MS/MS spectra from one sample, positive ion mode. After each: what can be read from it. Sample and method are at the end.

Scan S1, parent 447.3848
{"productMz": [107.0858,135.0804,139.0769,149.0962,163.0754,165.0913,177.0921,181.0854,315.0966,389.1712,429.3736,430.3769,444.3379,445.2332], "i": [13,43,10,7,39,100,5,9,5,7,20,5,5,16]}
Ion formula C29H51O3+; adduct and structure open. Likely class: Prenol lipids. (p = 1.00). tR 10.5 min.

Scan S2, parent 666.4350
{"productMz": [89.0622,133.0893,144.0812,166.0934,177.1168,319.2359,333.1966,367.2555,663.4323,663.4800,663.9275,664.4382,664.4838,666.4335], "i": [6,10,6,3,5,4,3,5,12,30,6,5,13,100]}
Not annotated. tR 7.2 min.

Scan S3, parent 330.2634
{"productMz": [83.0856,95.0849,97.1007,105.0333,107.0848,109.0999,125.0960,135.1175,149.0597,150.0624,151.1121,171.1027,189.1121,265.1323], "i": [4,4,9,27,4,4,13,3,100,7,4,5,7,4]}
Main product ions: 149.0597 C9H9O2+, 105.0333 C7H5O+. Ion C18H36NO4+, likely [M+NH4]+ of C18H32O4; structure open. (p = 0.94). tR 5.6 min.

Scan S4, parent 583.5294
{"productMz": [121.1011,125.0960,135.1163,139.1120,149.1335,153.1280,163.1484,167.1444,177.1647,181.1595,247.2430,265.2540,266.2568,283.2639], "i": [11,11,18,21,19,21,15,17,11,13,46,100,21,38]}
Assigned ions: 265.2540 C18H33O+, 247.2430 C18H31+. Ion C36H71O5+, likely [M+H]+ of C36H70O5; structure open. (p = 0.93). tR 10.5 min.
Structure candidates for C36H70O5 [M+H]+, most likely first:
- 12-(12-hydroxyoctadecanoyloxy)octadecanoic acid, CCCCCCC(O)CCCCCCCCCCC(=O)OC(CCCCCC)CCCCCCCCCCC(=O)O (13%)
- 12-(7-hydroxyoctadecanoyloxy)octadecanoic acid, CCCCCCCCCCCC(O)CCCCCC(=O)OC(CCCCCC)CCCCCCCCCCC(=O)O (6%)
- none of these (81%)

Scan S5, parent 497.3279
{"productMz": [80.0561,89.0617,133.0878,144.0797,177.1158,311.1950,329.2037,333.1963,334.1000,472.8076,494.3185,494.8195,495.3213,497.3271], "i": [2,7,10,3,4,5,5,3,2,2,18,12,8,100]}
Unassigned. tR 7.3 min.

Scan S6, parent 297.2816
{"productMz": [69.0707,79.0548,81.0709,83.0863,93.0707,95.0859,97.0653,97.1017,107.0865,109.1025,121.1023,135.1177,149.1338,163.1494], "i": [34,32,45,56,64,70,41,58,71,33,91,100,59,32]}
Main product ions: 149.1338 C11H17+, 135.1177 C10H15+, 121.1023 C9H13+, 107.0865 C8H11+, 95.0859 C7H11+, 93.0707 C7H9+. Ion formula C19H37O2+; adduct and structure open. Likely class: Fatty Acyls. (p = 1.00). tR 8.2 min.

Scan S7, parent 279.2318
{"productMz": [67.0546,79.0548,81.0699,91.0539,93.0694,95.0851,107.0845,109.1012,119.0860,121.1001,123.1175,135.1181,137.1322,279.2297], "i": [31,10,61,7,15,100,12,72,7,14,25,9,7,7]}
Main product ions: 109.1012 C8H13+, 95.0851 C7H11+. FA 18:3, C18H30O2, [M+H]+ (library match). Belongs to fatty acid. tR 6.4 min.

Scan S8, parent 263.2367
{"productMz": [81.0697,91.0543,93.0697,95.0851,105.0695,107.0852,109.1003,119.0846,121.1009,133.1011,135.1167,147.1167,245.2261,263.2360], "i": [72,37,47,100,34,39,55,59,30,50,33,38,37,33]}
Ion formula C18H31O+; adduct and structure open. Likely class: Fatty Acyls. (p = 1.00). tR 6.8 min.

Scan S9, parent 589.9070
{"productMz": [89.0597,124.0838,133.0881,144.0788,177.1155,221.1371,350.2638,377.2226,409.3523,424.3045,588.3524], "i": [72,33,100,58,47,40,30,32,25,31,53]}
Unknown. tR 7.8 min.

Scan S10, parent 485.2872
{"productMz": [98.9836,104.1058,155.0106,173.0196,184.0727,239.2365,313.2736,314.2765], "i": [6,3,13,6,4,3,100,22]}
C22H45O9P, seen as [M+H]+: LPG 16:0. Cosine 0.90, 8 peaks. tR 6.7 min.

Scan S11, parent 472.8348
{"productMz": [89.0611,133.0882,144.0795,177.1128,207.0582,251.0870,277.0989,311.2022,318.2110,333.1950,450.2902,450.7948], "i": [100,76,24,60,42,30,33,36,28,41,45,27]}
Unknown. tR 7.4 min.

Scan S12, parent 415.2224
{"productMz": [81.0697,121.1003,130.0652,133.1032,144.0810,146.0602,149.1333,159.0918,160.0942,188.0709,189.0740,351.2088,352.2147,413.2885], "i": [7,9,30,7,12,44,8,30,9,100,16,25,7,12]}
Main product ions: 188.0709 C11H10NO2+, 146.0602 C9H8NO+, 130.0652 C9H8N+. Ion C23H31N2O5+, likely [M+H]+ of C23H30N2O5; structure open. Likely class: Carboxylic acids and derivatives. (p = 0.94). tR 5.7 min.

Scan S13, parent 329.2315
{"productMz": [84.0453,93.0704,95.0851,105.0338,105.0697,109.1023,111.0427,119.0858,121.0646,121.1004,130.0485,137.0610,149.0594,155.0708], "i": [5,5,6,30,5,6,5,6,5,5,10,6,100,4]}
Ion formula C18H33O5+; adduct and structure open. This ion alone may not settle the call. (p = 0.93). tR 5.8 min.

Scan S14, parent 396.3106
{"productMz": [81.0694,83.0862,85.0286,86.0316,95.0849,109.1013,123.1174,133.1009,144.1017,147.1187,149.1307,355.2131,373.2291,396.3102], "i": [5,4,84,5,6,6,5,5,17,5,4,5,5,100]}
Ion formula C23H42NO4+; adduct and structure open. Likely class: Fatty Acyls. (p = 1.00). tR 6.2 min.

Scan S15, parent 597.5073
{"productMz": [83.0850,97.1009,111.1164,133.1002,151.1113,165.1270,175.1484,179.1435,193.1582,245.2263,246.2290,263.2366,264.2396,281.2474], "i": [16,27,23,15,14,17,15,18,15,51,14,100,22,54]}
Ion formula C36H69O6+; adduct and structure open. Likely class: Fatty Acyls. (p = 0.99). tR 6.8 min.

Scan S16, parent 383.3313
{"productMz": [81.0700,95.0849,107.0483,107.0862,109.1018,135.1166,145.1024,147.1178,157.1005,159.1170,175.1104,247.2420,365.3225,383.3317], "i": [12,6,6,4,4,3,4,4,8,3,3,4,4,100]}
Ion formula C27H43O+; adduct and structure open. Likely class: Steroids and steroid derivatives. (p = 0.99). tR 10.2 min.
Structure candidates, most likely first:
- 3,5-cholestadien-7-one, CC(C)CCCC(C)C1CCC2C3C(=O)C=C4C=CCCC4(C)C3CCC12C as [M+H]+ (10%)
- 7-Oxocholesterol, CC(C)CCCC(C)C1CCC2C3C(=O)C=C4CC(O)CCC4(C)C3CCC12C as [M+H-H2O]+ (9%)
- CC(C)CCCC(C)C1CCC2C3=CC=C4CC(=O)CCC4(C)C3CCC21C as [M+H]+ (7%)
- CC(C)CCCC(C)C1CCC2C3C(CCC12C)C1(C)CCC(O)CC1=CC3(O)O as [M+H-2H2O]+ (5%)
- none of these (69%)

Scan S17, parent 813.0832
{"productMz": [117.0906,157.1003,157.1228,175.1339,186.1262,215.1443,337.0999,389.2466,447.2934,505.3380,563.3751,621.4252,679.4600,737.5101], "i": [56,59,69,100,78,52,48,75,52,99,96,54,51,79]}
No confident match or formula. tR 9.9 min.

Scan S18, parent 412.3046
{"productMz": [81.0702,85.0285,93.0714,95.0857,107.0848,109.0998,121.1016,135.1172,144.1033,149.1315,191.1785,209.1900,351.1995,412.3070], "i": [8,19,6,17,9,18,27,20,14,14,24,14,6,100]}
Peaks explained: 209.1900 C14H25O+, 191.1785 C14H23+, 135.1172 C10H15+, 121.1016 C9H13+, 95.0857 C7H11+, 85.0285 C4H5O2+. acylcarnitine; CAR 16:2;O; C23H41NO5; [M+H]+. tR 6.0 min.

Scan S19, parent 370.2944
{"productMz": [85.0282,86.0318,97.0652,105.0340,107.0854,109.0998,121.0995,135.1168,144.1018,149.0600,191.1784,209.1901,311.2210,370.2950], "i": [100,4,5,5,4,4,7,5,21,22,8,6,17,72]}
Main product ions: 311.2210 C18H31O4+, 209.1901 C14H25O+, 191.1784 C14H23+, 149.0600 C9H9O2+, 144.1018 C7H14NO2+, 85.0282 C4H5O2+. acylcarnitine; CAR 14:1; C21H39NO4; [M+H]+. tR 6.0 min.

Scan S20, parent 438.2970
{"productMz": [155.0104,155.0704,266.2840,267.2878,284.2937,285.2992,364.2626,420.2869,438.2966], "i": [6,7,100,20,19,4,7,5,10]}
[M+H]+ of C21H44NO6P. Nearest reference: LPE O-16:1; the fit is partial. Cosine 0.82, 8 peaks. tR 6.7 min.

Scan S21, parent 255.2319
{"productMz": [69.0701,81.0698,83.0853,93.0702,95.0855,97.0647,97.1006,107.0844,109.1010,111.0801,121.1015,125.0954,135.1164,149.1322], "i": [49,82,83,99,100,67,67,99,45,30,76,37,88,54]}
Peaks explained: 107.0844 C8H11+, 95.0855 C7H11+, 93.0702 C7H9+. Ion formula C16H31O2+; adduct and structure open. Likely class: Fatty Acyls. (p = 1.00). tR 6.5 min.

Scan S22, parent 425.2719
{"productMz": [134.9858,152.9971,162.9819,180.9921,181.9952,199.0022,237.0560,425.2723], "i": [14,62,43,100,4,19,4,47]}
No annotation. tR 7.6 min.

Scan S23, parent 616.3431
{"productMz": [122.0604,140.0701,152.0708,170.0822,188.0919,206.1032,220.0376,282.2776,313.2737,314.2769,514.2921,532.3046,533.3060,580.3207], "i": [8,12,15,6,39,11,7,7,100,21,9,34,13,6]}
Ion C27H55NO12P+, likely [M+H]+ of C27H54NO12P; structure open. Likely class: Glycerophospholipids. (p = 0.90). tR 6.3 min.
Structure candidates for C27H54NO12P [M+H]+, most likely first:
- CCCCCCCCCCCCCCCC(=O)OCC(O)COP(=O)(O)OCCNCC1(O)OCC(O)C(O)C1O (41%)
- CCCCCCCCCCCCCCCC(=O)OC(CO)COP(=O)(O)OCCNCC1(O)OCC(O)C(O)C1O (13%)
- none of these (46%)

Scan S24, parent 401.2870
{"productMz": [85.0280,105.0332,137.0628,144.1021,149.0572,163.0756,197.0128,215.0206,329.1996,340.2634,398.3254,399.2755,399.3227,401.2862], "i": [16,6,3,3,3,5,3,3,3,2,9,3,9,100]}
Not annotated. tR 6.6 min.

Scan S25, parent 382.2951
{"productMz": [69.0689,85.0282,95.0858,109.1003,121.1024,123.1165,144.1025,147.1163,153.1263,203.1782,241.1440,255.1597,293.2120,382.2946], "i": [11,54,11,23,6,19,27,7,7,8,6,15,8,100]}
CAR 15:2, C22H39NO4, [M+H]+; acylcarnitine by its class-specific fragments. tR 5.7 min.

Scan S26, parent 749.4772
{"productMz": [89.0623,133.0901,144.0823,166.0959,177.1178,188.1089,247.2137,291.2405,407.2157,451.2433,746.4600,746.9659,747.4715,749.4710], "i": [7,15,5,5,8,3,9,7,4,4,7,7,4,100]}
Unassigned. tR 6.9 min.

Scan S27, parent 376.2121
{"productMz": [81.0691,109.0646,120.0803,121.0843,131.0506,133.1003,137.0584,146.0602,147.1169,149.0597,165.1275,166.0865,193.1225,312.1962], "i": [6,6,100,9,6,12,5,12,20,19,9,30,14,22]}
Main product ions: 312.1962 C20H26NO2+, 193.1225 C12H17O2+, 166.0865 C9H12NO2+, 149.0597 C9H9O2+, 147.1169 C11H15+, 120.0803 C8H10N+. Ion C21H30NO5+, likely [M+H]+ of C21H29NO5; structure open. Likely class: Carboxylic acids and derivatives. (p = 0.93). tR 5.8 min.

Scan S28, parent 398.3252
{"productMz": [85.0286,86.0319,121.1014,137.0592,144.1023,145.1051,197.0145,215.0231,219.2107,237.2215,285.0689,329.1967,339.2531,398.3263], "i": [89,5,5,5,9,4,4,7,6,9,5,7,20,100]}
Fragment formulas: 339.2531 C20H35O4+, 237.2215 C16H29O+, 85.0286 C4H5O2+. Lipid: CAR 16:1 (C23H43NO4, [M+H]+). The chain is known only by its carbons and double bonds. tR 6.6 min.

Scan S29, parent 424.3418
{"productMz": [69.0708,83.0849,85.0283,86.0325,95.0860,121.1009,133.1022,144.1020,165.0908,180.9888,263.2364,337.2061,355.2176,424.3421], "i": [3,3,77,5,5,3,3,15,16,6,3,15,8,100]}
Fragment formulas: 263.2364 C18H31O+, 165.0908 C10H13O2+, 144.1020 C7H14NO2+, 95.0860 C7H11+, 85.0283 C4H5O2+, 83.0849 C6H11+. Ion formula C25H46NO4+; adduct and structure open. (p = 1.00). tR 6.9 min.

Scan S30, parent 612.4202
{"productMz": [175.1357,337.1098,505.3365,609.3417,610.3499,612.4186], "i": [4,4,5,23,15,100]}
Not annotated. tR 8.4 min.

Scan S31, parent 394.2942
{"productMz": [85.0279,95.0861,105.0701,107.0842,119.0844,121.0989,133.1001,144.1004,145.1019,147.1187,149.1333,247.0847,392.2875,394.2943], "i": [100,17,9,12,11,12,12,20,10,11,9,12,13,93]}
Main product ions: 95.0861 C7H11+, 85.0279 C4H5O2+. Ion formula C23H40NO4+; adduct and structure open. (p = 0.92). tR 5.9 min.

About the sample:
Organism or sample type: Homo sapiens
MS platform: maXis
Preparation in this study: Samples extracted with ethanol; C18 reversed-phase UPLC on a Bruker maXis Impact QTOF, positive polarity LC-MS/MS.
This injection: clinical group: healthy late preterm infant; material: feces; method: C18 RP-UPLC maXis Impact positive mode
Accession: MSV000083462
